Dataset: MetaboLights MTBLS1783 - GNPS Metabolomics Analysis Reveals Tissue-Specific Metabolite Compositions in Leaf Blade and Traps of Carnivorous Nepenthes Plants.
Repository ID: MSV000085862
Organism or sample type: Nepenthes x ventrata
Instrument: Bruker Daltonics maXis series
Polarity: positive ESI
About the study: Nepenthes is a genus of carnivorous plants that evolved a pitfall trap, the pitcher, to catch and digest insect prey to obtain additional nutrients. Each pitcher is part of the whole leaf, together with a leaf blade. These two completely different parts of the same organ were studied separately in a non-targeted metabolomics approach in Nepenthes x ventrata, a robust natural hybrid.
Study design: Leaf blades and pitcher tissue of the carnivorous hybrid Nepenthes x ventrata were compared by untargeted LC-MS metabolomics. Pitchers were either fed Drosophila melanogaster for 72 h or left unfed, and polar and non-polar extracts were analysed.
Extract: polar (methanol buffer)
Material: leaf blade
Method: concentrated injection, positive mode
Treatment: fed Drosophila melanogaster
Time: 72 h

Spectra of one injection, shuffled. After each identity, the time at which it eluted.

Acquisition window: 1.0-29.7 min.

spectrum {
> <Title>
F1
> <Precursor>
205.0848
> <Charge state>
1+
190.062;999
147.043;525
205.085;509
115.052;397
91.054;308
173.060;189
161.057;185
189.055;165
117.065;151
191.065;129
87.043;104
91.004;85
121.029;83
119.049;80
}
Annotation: C12H13O3+; most likely C12H12O3 as [M+H]+. No structure assigned. Confidence 0.93. tR 12.10 min.
Chance of each structure for C12H12O3 [M+H]+: 6,8-dimethoxynaphthalen-1-ol, COc1cc(OC)c2c(O)cccc2c1 (19%); none of these (81%)
Annotated peaks: 87.043 C4H7O2+; 91.054 C7H7+; 119.049 C8H7O+ loss of C4H6O2; 121.029 C7H5O2+ loss of C5H8O; 147.043 C9H7O2+ loss of C3H6O; 173.060 C11H9O2+ loss of CH4O; 189.055 C11H9O3+ loss of CH4; 190.062 C11H10O3+•; 205.085 C12H13O3+ (precursor)

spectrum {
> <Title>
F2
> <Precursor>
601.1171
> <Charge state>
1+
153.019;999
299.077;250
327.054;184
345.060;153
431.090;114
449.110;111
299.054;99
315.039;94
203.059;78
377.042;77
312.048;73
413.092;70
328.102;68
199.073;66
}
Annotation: The ion is C28H25O15+. Likely class: Flavonoids. Confidence 0.98. tR 9.20 min.
Annotated peaks: 153.019 C7H5O4+; 299.054 C16H11O6+; 299.077 C13H15O8+; 327.054 C10H15O12+; 345.060 C17H13O8+

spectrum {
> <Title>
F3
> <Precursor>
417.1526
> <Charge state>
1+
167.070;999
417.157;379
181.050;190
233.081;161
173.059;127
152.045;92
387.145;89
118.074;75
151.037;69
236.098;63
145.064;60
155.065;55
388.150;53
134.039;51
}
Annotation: The ion is C22H25O8+. Confidence 0.99. tR 6.48 min.
Chance of each structure for C22H26O9 [M+H-H2O]+: Ciwujiatone, COc1cc(C(=O)C2COC(c3cc(OC)c(O)c(OC)c3)C2CO)cc(OC)c1O (33%); none of these (67%)
Annotated peaks: 145.064 C10H9O+; 167.070 C9H11O3+; 173.059 C11H9O2+; 181.050 C9H9O4+; 233.081 C13H13O4+; 387.145 C21H23O7+ loss of CH2O; 417.157 C22H25O8+ (precursor)

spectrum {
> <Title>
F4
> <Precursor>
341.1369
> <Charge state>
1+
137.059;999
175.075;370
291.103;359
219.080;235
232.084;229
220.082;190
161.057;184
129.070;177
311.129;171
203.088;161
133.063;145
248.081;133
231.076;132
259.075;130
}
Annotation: The ion is C20H21O5+. Confidence 1.00. tR 7.66 min.
Annotated peaks: 129.070 C10H9+; 137.059 C8H9O2+; 175.075 C11H11O2+; 219.080 C16H11O+; 248.081 C17H12O2+•; 259.075 C18H11O2+ loss of C2H10O3

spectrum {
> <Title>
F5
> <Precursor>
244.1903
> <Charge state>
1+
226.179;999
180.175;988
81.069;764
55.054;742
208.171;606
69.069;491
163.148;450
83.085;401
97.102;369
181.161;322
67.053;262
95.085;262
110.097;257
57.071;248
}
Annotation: The ion is C13H26NO3+. Confidence 1.00. tR 11.76 min.
Annotated peaks: 55.054 C4H7+; 69.069 C5H9+; 81.069 C6H9+; 83.085 C6H11+; 95.085 C7H11+; 110.097 C7H12N+; 163.148 C12H19+ loss of CH7NO3; 180.175 C12H22N+ loss of CH2O2 + H2O; 226.179 C13H24NO2+ loss of H2O

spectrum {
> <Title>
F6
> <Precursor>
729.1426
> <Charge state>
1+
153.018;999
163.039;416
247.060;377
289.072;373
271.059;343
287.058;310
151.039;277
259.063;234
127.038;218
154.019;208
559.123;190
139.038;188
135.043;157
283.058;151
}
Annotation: The ion is C37H29O16+. Confidence 0.91. tR 5.75 min.
Annotated peaks: 127.038 C6H7O3+; 139.038 C7H7O3+; 151.039 C8H7O3+; 153.018 C7H5O4+; 163.039 C9H7O3+; 247.060 C13H11O5+; 271.059 C15H11O5+; 283.058 C16H11O5+; 559.123 C30H23O11+

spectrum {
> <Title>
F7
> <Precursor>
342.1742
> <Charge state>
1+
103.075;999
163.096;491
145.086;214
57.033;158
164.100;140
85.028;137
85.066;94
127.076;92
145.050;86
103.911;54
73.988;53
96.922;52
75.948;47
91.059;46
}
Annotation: C13H28NO9+; most likely C13H24O9 as [M+NH4]+. No structure assigned. Confidence 0.95. tR 4.56 min.
Annotated peaks: 57.033 C3H5O+; 85.028 C4H5O2+; 85.066 C5H9O+; 103.075 C5H11O2+; 145.050 C6H9O4+; 145.086 C7H13O3+; 163.096 C7H15O4+

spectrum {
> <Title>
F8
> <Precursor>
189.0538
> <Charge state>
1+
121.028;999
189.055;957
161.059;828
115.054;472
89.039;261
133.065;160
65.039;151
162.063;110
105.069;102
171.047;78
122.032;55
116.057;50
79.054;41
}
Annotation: Tentative: Plumbagin (C11H8O3, [M+H]+), CC1=CC(=O)c2c(O)cccc2C1=O, or a close isomer. tR 13.65 min.
Annotated peaks: 115.054 C9H7+ loss of C2H2O3; 121.028 C7H5O2+ loss of C4H4O; 133.065 C9H9O+ loss of C2O2; 161.059 C10H9O2+ loss of CO; 189.055 C11H9O3+ (precursor)

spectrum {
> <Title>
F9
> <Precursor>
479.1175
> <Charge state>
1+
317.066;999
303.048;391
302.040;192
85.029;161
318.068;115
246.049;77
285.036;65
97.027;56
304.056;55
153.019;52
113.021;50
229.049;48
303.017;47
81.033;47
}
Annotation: The ion is C22H23O12+. Likely class: Flavonoids. Confidence 1.00. tR 7.97 min.
Annotated peaks: 81.033 C5H5O+; 153.019 C7H5O4+; 229.049 C13H9O4+; 302.040 C15H10O7+•; 303.048 C15H11O7+; 317.066 C16H13O7+

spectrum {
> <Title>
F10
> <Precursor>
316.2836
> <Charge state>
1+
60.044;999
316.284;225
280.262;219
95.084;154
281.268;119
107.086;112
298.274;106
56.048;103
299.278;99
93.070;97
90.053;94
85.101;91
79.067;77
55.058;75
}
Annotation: The ion is C18H38NO3+. Confidence 0.97. tR 13.67 min.
Annotated peaks: 56.048 C3H6N+; 60.044 C2H6NO+; 85.101 C6H13+; 93.070 C7H9+; 280.262 C18H34NO+ loss of 2 H2O; 298.274 C18H36NO2+ loss of H2O; 316.284 C18H38NO3+ (precursor)

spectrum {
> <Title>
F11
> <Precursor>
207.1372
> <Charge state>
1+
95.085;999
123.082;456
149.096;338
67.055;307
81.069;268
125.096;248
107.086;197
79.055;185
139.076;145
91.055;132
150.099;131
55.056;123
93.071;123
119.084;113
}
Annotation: The ion is C13H19O2+. Confidence 0.98. tR 5.72 min.
Chance of each structure for C13H18O2 [M+H]+: 6-Methyl-6-(5-methyl-2-furanyl)-3-hepten-2-one, CC(=O)C=CCC(C)(C)c1ccc(C)o1 (38%); none of these (62%)
Annotated peaks: 79.055 C6H7+; 81.069 C6H9+; 93.071 C7H9+; 95.085 C7H11+; 107.086 C8H11+; 125.096 C8H13O+ loss of C5H6O; 139.076 C8H11O2+ loss of C5H8; 149.096 C10H13O+ loss of C3H6O

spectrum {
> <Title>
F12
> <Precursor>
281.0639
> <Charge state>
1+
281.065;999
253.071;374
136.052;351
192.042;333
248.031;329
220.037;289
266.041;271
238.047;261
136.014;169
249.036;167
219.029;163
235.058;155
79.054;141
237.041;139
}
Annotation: The ion is C13H13O7+. Confidence 0.96. tR 13.68 min.
Chance of each structure for C13H12O7 [M+H]+: Tricrozarin b, COC1=CC(=O)c2c(O)c(OC)c(OC)c(O)c2C1=O (28%); COc1cc(O)c2c3c(oc2c1O)OC(C)(C)OC3=O (5%); 6-hydroxy-3,4,8-trimethoxy-2-oxochromene-5-carbaldehyde, COc1c(OC)c2c(C=O)c(O)cc(OC)c2oc1=O (5%); none of these (62%)
Annotated peaks: 79.054 C6H7+; 136.014 C7H4O3+•; 136.052 C8H8O2+•; 192.042 C10H8O4+•; 219.029 C11H7O5+ loss of C2H6O2; 220.037 C11H8O5+•; 238.047 C11H10O6+•; 248.031 C12H8O6+•; 253.071 C12H13O6+ loss of CO; 266.041 C12H10O7+•; 281.065 C13H13O7+ (precursor)

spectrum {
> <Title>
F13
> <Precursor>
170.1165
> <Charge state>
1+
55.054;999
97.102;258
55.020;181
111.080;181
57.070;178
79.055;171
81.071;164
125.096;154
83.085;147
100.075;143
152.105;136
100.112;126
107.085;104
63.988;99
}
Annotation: The ion is C9H16NO2+. Confidence 0.98. tR 6.28 min.
Annotated peaks: 55.054 C4H7+; 57.070 C4H9+; 79.055 C6H7+ loss of C3H9NO2; 83.085 C6H11+ loss of C3H5NO2; 100.075 C5H10NO+ loss of C4H6O; 100.112 C6H14N+ loss of C3H2O2; 107.085 C8H11+ loss of CH5NO2; 111.080 C7H11O+ loss of C2H5NO; 125.096 C8H13O+ loss of CH3NO

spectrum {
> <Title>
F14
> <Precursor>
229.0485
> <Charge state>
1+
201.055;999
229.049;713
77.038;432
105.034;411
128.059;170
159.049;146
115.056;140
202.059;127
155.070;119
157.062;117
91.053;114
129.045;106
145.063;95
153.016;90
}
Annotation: The ion is C13H9O4+. Confidence 0.97. tR 6.58 min.
Annotated peaks: 77.038 C6H5+; 105.034 C7H5O+; 201.055 C12H9O3+ loss of CO; 229.049 C13H9O4+ (precursor)

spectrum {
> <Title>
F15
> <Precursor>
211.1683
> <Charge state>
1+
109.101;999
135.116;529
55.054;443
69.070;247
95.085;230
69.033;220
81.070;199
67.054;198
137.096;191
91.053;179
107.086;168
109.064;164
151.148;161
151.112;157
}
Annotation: The ion is C13H23O2+. Confidence 1.00. tR 8.15 min.
Annotated peaks: 55.054 C4H7+; 67.054 C5H7+; 69.033 C4H5O+; 69.070 C5H9+; 81.070 C6H9+; 91.053 C7H7+; 95.085 C7H11+; 107.086 C8H11+; 109.064 C7H9O+; 109.101 C8H13+; 135.116 C10H15+ loss of C3H8O2; 137.096 C9H13O+ loss of C4H10O; 151.112 C10H15O+ loss of C3H8O; 151.148 C11H19+ loss of C2H4O2

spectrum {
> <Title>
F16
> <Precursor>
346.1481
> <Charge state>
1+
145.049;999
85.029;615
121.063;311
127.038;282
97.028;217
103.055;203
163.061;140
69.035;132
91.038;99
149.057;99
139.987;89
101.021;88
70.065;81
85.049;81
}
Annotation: C15H24NO8+; most likely C15H20O8 as [M+NH4]+. No structure assigned. Confidence 0.94. tR 5.53 min.
Chance of each structure for C15H20O8 [M+NH4]+: 3-phenyllactyl-glucose, O=C(OC1OC(CO)C(O)C(O)C1O)C(O)Cc1ccccc1 (14%); O=C(O)C(Cc1ccccc1)OC1OC(CO)C(O)C(O)C1O (in silico) (6%); O=C(O)C(COC1OC(CO)C(O)C(O)C1O)c1ccccc1 (3%); none of these (77%)
Annotated peaks: 85.029 C4H5O2+; 91.038 C3H7O3+; 97.028 C5H5O2+; 103.055 C8H7+; 127.038 C6H7O3+; 145.049 C6H9O4+

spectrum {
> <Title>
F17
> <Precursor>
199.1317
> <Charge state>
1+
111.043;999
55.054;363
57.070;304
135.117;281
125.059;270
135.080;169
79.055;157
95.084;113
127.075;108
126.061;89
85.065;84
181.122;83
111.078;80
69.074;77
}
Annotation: The ion is C11H19O3+. Confidence 1.00. tR 13.05 min.
Annotated peaks: 55.054 C4H7+; 57.070 C4H9+; 79.055 C6H7+; 85.065 C5H9O+; 95.084 C7H11+; 111.043 C6H7O2+ loss of C5H12O; 125.059 C7H9O2+ loss of C4H10O; 127.075 C7H11O2+ loss of C4H8O; 135.080 C9H11O+ loss of C2H8O2; 135.117 C10H15+ loss of CH2O2 + H2O; 181.122 C11H17O2+ loss of H2O

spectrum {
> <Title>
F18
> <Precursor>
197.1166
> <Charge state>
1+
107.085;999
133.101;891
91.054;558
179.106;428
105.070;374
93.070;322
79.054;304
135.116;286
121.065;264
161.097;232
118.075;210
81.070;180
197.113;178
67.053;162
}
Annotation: Level 3: C11H16O3 | [M+H]+ | Loliolide or isomer | CC1(C)CC(O)CC2(C)OC(=O)C=C12. Belongs to Benzofurans. tR 7.77 min.
Annotated peaks: 79.054 C6H7+; 81.070 C6H9+; 91.054 C7H7+; 93.070 C7H9+; 105.070 C8H9+ loss of C3H8O3; 107.085 C8H11+ loss of C3H6O3; 121.065 C8H9O+ loss of C3H8O2; 133.101 C10H13+ loss of CH2O2 + H2O; 135.116 C10H15+ loss of CH2O3; 179.106 C11H15O2+ loss of H2O

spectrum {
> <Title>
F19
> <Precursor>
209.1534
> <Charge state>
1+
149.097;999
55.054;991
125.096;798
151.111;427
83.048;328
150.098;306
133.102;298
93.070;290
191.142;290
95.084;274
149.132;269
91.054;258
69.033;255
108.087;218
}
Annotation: The ion is C13H21O2+. Confidence 0.99. tR 5.66 min.
Annotated peaks: 55.054 C4H7+; 69.033 C4H5O+; 83.048 C5H7O+; 91.054 C7H7+; 93.070 C7H9+; 125.096 C8H13O+ loss of C5H8O; 149.097 C10H13O+ loss of C3H8O; 149.132 C11H17+ loss of C2H4O2; 151.111 C10H15O+ loss of C3H6O; 191.142 C13H19O+ loss of H2O

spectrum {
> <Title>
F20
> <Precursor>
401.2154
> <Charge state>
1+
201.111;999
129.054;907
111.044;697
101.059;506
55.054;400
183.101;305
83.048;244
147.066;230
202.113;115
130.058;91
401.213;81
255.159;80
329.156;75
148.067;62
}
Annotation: The ion is C20H33O8+. Likely class: Carboxylic acids and derivatives. Confidence 1.00. tR 15.79 min.
Annotated peaks: 55.054 C4H7+; 83.048 C5H7O+; 101.059 C5H9O2+; 111.044 C6H7O2+; 129.054 C6H9O3+; 147.066 C6H11O4+; 183.101 C10H15O3+; 201.111 C10H17O4+; 255.159 C14H23O4+; 401.213 C20H33O8+ (precursor)

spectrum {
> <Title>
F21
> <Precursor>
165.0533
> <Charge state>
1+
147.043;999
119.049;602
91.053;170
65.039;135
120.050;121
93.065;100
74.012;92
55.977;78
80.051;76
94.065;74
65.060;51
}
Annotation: The ion is C9H9O3+. Confidence 1.00. tR 4.97 min.
Annotated peaks: 65.039 C5H5+; 91.053 C7H7+ loss of C2H2O3; 119.049 C8H7O+ loss of CH2O2; 147.043 C9H7O2+ loss of H2O

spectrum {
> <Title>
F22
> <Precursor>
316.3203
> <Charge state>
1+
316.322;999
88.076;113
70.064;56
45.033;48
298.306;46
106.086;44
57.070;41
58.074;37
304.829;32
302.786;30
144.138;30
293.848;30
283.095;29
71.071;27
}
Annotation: C19H42NO2+; most likely C19H41NO2 as [M+H]+. No structure assigned. Confidence 0.95. tR 15.05 min.
Chance of each structure: 2-[2-hydroxyethyl(pentadecyl)amino]ethanol, CCCCCCCCCCCCCCCN(CCO)CCO as [M+H]+ (44%); FA 19:0, CCCCCCCCCCCCCCCCCCC(=O)O as [M+NH4]+ (9%); Methyl stearate, CCCCCCCCCCCCCCCCCC(=O)OC as [M+NH4]+ (7%); none of these (40%)
Annotated peaks: 45.033 C2H5O+; 57.070 C4H9+; 70.064 C4H8N+; 88.076 C4H10NO+; 106.086 C4H12NO2+; 144.138 C8H18NO+; 316.322 C19H42NO2+ (precursor)

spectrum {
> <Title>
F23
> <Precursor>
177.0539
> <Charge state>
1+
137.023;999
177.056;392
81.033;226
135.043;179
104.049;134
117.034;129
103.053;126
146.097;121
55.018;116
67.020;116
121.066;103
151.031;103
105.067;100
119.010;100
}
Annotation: The ion is C10H9O3+. Confidence 1.00. tR 8.84 min.
Annotated peaks: 55.018 C3H3O+; 81.033 C5H5O+ loss of C5H4O2; 103.053 C8H7+ loss of C2H2O3; 117.034 C8H5O+ loss of C2H4O2; 135.043 C8H7O2+ loss of C2H2O; 137.023 C7H5O3+ loss of C3H4; 177.056 C10H9O3+ (precursor)

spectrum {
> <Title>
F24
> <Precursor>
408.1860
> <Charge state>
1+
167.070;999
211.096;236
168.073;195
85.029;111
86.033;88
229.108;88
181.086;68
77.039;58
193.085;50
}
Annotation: C17H30NO10+; most likely C17H26O10 as [M+NH4]+. No structure assigned. Confidence 0.95. tR 4.33 min.
Chance of each structure for C17H26O10 [M+NH4]+: COc1cc(CC(O)CO)cc(OC)c1OC1OC(CO)C(O)C(O)C1O (52%); Todatriol glucoside, COc1cc(CC(O)COC2OC(CO)C(O)C(O)C2O)cc(O)c1OC (10%); COc1cc(CC(O)COC2OC(CO)C(O)C(O)C2O)cc(OC)c1O (6%); none of these (32%)
Annotated peaks: 77.039 C6H5+; 85.029 C4H5O2+; 167.070 C9H11O3+; 181.086 C10H13O3+; 193.085 C11H13O3+; 211.096 C11H15O4+

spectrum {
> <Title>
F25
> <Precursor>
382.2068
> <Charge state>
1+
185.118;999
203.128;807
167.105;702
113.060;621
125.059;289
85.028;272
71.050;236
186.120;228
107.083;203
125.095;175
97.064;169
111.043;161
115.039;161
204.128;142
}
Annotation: C16H32NO9+; most likely C16H28O9 as [M+NH4]+. No structure assigned. Confidence 0.95. tR 4.38 min.
Annotated peaks: 71.050 C4H7O+; 85.028 C4H5O2+; 97.064 C6H9O+; 113.060 C6H9O2+; 115.039 C5H7O3+; 125.059 C7H9O2+; 167.105 C10H15O2+; 185.118 C10H17O3+; 203.128 C10H19O4+

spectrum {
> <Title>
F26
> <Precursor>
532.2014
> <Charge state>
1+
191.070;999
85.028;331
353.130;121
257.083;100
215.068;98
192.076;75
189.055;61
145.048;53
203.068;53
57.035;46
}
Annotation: C23H34NO13+; most likely C23H30O13 as [M+NH4]+. No structure assigned. Likely class: Organooxygen compounds. Confidence 0.90. tR 4.37 min.
Annotated peaks: 85.028 C4H5O2+; 189.055 C11H9O3+; 191.070 C11H11O3+; 257.083 C18H11NO+•

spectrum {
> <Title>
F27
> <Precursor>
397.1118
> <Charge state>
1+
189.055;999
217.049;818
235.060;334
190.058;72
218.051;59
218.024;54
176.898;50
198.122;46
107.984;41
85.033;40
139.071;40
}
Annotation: C18H21O10+; most likely C18H20O10 as [M+H]+. No structure assigned. Confidence 0.93. tR 4.50 min.
Chance of each structure for C18H20O10 [M+H]+: Cc1c(CC(=O)O)c(=O)oc2cc(OC3OC(CO)C(O)C(O)C3O)ccc12 (in silico) (5%); Cc1c(CC(=O)OC2OC(CO)C(O)C(O)C2O)c(=O)oc2cc(O)ccc12 (in silico) (5%); none of these (90%)
Annotated peaks: 189.055 C11H9O3+; 217.049 C12H9O4+; 235.060 C12H11O5+

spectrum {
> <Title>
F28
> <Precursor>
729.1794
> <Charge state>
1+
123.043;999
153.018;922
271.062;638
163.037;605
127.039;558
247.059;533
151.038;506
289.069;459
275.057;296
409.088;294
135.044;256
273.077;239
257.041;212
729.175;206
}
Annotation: C38H33O15+; most likely C38H32O15 as [M+H]+. No structure assigned. Likely class: Flavonoids. Confidence 0.94. tR 7.62 min.
Annotated peaks: 123.043 C7H7O2+; 127.039 C6H7O3+; 135.044 C8H7O2+; 151.038 C8H7O3+; 153.018 C7H5O4+; 247.059 C13H11O5+; 273.077 C15H13O5+; 289.069 C15H13O6+; 729.175 C38H33O15+ (precursor)

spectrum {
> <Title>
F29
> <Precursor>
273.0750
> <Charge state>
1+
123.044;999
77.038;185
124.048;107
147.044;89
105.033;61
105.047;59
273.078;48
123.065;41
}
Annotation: The ion is C15H13O5+. Confidence 1.00. tR 6.98 min.
Annotated peaks: 77.038 C6H5+; 105.033 C7H5O+; 123.044 C7H7O2+; 147.044 C9H7O2+; 273.078 C15H13O5+ (precursor)
